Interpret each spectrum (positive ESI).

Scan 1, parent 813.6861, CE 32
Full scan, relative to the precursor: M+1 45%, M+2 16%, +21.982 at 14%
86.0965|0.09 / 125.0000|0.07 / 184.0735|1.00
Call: sphingomyelin; SM 42:2;O2; C47H93N2O6P; [M+H]+. Retention time: 983 s.
Peak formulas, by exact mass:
- 86.0965 C5H12N+
- 125.0000 C2H6O4P+
- 184.0735 C5H15NO4P+

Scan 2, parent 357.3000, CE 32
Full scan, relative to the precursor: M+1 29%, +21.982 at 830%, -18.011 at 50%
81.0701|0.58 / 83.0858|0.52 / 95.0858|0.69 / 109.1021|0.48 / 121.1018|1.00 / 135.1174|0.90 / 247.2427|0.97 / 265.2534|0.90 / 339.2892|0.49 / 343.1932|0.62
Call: Tentative: MG 18:1 (C21H40O4, [M+H]+). (monoacylglycerol). Retention time: 988 s.
Peak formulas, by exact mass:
- 81.0701 C6H9+
- 83.0858 C6H11+
- 95.0858 C7H11+
- 109.1021 C8H13+
- 121.1018 C9H13+
- 135.1174 C10H15+
- 247.2427 C18H31+
- 265.2534 C18H33O+ (loss of C3H8O3)
- 339.2892 C21H39O3+ (loss of H2O)

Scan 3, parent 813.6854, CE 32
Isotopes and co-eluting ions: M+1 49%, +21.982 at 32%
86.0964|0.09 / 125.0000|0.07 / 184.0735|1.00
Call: Fragments are those of a sphingomyelin. Mass fits SM 42:2;O2, C47H93N2O6P, as [M+H]+. Retention time: 978 s.
Peak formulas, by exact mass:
- 86.0964 C5H12N+
- 125.0000 C2H6O4P+
- 184.0735 C5H15NO4P+

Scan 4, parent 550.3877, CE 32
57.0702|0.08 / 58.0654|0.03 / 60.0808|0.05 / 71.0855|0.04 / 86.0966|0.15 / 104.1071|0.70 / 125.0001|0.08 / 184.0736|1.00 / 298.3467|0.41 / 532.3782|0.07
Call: Ion formula C28H57NO7P+; adduct and structure open. Retention time: 986 s.
Peak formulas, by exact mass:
- 57.0702 C4H9+
- 60.0808 C3H10N+
- 86.0966 C5H12N+
- 104.1071 C5H14NO+
- 125.0001 C2H6O4P+
- 184.0736 C5H15NO4P+
- 298.3467 C20H44N+
- 532.3782 C28H55NO6P+ (loss of H2O)

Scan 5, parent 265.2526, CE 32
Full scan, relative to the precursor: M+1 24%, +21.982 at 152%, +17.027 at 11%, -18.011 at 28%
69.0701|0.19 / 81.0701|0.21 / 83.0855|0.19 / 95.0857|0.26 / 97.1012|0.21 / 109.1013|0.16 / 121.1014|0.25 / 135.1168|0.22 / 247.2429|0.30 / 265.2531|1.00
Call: Ion formula C18H33O+; adduct and structure open. Class: Fatty Acyls. Retention time: 980 s.
Peak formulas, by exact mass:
- 69.0701 C5H9+
- 81.0701 C6H9+
- 83.0855 C6H11+
- 95.0857 C7H11+
- 97.1012 C7H13+
- 109.1013 C8H13+
- 121.1014 C9H13+
- 135.1168 C10H15+
- 247.2429 C18H31+ (loss of H2O)
- 265.2531 C18H33O+ precursor

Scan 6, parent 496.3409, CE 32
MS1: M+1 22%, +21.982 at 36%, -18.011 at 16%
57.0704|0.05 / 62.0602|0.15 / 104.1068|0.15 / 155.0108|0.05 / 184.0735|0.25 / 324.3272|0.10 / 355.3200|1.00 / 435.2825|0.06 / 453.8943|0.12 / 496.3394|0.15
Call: Ion formula C24H51NO7P+; adduct and structure open. Class: Glycerophospholipids. Retention time: 986 s.
Peak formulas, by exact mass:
- 57.0704 C4H9+
- 62.0602 C2H8NO+
- 104.1068 C5H14NO+
- 155.0108 C3H8O5P+
- 184.0735 C5H15NO4P+
- 324.3272 C21H42NO+
- 355.3200 C22H43O3+
- 496.3394 C24H51NO7P+ precursor

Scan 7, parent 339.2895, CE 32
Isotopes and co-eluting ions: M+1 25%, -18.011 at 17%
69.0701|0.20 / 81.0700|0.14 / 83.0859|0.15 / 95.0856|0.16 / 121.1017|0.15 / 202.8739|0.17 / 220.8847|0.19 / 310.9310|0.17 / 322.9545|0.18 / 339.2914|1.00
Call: Ion formula C21H39O3+; adduct and structure open. Class: Glycerolipids. May be an in-source fragment. Retention time: 986 s.
Peak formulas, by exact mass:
- 69.0701 C5H9+
- 81.0700 C6H9+
- 83.0859 C6H11+
- 95.0856 C7H11+
- 121.1017 C9H13+
- 339.2914 C21H39O3+ precursor

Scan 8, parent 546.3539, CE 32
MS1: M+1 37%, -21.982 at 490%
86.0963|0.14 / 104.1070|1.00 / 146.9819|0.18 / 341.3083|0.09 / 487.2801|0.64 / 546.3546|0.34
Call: Lipid LPC 18:0 (C26H54NO7P, [M+Na]+), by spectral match. Retention time: 980 s.
Peak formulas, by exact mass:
- 86.0963 C5H12N+
- 104.1070 C5H14NO+
- 146.9819 C2H5NaO4P+
- 487.2801 C23H45NaO7P+ (loss of C3H9N)
- 546.3546 C26H54NNaO7P+ precursor

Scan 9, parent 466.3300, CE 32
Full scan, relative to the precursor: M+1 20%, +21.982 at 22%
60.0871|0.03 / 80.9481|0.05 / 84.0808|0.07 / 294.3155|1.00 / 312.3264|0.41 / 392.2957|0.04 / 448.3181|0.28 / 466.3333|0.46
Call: Ion C23H49NO6P+, likely [M+H]+ of C23H48NO6P; structure open. Retention time: 986 s.
Peak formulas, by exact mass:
- 84.0808 C5H10N+
- 294.3155 C20H40N+
- 312.3264 C20H42NO+
- 448.3181 C23H47NO5P+ (loss of H2O)
- 466.3333 C23H49NO6P+ precursor

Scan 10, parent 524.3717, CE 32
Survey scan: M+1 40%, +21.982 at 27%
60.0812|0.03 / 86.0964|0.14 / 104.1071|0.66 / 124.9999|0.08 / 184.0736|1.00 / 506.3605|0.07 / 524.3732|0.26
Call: lysophosphatidylcholine; LPC 18:0; C26H54NO7P; [M+H]+. Retention time: 984 s.
Peak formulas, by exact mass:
- 86.0964 C5H12N+
- 104.1071 C5H14NO+
- 124.9999 C2H6O4P+
- 184.0736 C5H15NO4P+
- 506.3605 C26H53NO6P+ (loss of H2O)
- 524.3732 C26H55NO7P+ precursor

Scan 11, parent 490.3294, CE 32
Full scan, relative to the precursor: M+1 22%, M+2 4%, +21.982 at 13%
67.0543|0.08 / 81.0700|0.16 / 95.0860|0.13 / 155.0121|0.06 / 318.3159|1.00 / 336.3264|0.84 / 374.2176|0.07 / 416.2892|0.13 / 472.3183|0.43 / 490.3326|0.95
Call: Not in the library, but it fragments like LPE O-18:2 offset by +26.0157 = +C2H2. Likely C25H48NO6P, observed as [M+H]+. Probably C2H2 more (two carbons and a double bond); the site is not known. The scaffold is a hypothesis. Retention time: 979 s.
Peak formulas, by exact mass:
- 81.0700 C6H9+
- 95.0860 C7H11+
- 318.3159 C22H40N+
- 336.3264 C22H42NO+
- 472.3183 C25H47NO5P+ (loss of H2O)
- 490.3326 C25H49NO6P+ precursor

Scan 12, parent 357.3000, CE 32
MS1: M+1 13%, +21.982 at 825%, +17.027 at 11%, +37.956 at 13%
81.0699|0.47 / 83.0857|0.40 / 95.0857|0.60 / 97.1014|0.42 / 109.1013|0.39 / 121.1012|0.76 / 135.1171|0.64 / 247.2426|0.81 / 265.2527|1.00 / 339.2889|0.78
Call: MG 18:1, C21H40O4, [M+H]+ (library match). Retention time: 979 s.
Peak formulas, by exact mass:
- 81.0699 C6H9+
- 83.0857 C6H11+
- 95.0857 C7H11+
- 97.1014 C7H13+
- 109.1013 C8H13+
- 121.1012 C9H13+
- 135.1171 C10H15+
- 247.2426 C18H31+
- 265.2527 C18H33O+ (loss of C3H8O3)
- 339.2889 C21H39O3+ (loss of H2O)

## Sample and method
Sample origin: Homo sapiens
Mass spectrometer: Thermo Q Exactive HF-X Orbitrap
This injection: birth outcome: Live birth; clinical group: low semen quality; material: seminal plasma; seminal quality: LSQ; chromatography: Reversed phase; Acquity UPLC HSS T3 C18 (100 x 2.1mm, 1.8um)
Study: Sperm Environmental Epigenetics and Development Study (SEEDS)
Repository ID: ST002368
